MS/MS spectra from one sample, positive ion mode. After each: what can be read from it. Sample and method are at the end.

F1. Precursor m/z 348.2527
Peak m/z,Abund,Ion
58.066,102,C3H8N+
67.055,120,C5H7+
81.070,146,C6H9+
84.081,141,C5H10N+
91.055,129,C7H7+
93.070,112,C7H9+
95.086,101,C7H11+
105.070,144,C8H9+
112.076,108,C6H10NO+
119.086,122,C9H11+
124.076,226,C7H10NO+
289.215,101,
316.227,177,C20H30NO2+ (CH4O lost)
348.255,999,C21H34NO3+ (precursor)
Annotation: Composition C21H34NO3+; not identified further. (p = 1.00). CE 27.5.

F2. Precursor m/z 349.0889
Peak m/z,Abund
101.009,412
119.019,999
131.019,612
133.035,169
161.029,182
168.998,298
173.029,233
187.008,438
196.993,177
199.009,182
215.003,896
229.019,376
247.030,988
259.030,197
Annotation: No confident match or formula. CE 27.5.

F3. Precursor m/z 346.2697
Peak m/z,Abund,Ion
69.071,180,C5H9+
72.081,193,C4H10N+
84.081,70,C5H10N+
86.097,121,C5H12N+
87.044,69,C4H7O2+
97.065,75,C6H9O+
115.075,87,C6H11O2+
126.091,70,C7H12NO+
144.102,540,C7H14NO2+
172.133,420,C9H18NO2+
243.207,85,C13H27N2O2+
260.233,210,C13H30N3O2+ (C4H6O2 lost)
328.259,151,C17H34N3O3+ (H2O lost)
346.270,999,C17H36N3O4+ (precursor)
Annotation: C17H36N3O4+; most likely C17H35N3O4 as [M+H]+. No structure assigned. (p = 0.79). CE 27.5.

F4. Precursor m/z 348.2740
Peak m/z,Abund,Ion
67.055,553,C5H7+
79.055,646,C6H7+
81.070,999,C6H9+
91.055,608,C7H7+
93.070,469,C7H9+
95.086,360,C7H11+
105.070,616,C8H9+
107.086,413,C8H11+
119.086,471,C9H11+
131.085,377,C10H11+
133.101,406,C10H13+
145.101,476,C11H13+
257.190,392,
275.200,849,
Annotation: C18H38NO5+; most likely C18H34O5 as [M+NH4]+. No structure assigned. (p = 0.96). CE 27.5.

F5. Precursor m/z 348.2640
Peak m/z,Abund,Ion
71.086,48,C5H11+
72.081,61,C4H10N+
99.081,75,C6H11O+
105.034,988,C7H5O+
112.112,22,
134.060,69,C8H8NO+
156.138,229,C9H18NO+
162.091,991,C10H12NO+
163.094,24,
170.154,83,C10H20NO+
176.107,22,
348.264,999,C20H34N3O2+ (precursor)
Annotation: C20H34N3O2+; most likely C20H33N3O2 as [M+H]+. No structure assigned. (p = 0.84). CE 27.5.

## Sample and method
Organism listed for the study: Bombax ceiba
Acquired on: Q Exactive
Title: Reference metabolome of Bombax ceiba, several tissues, redundant spectra removed
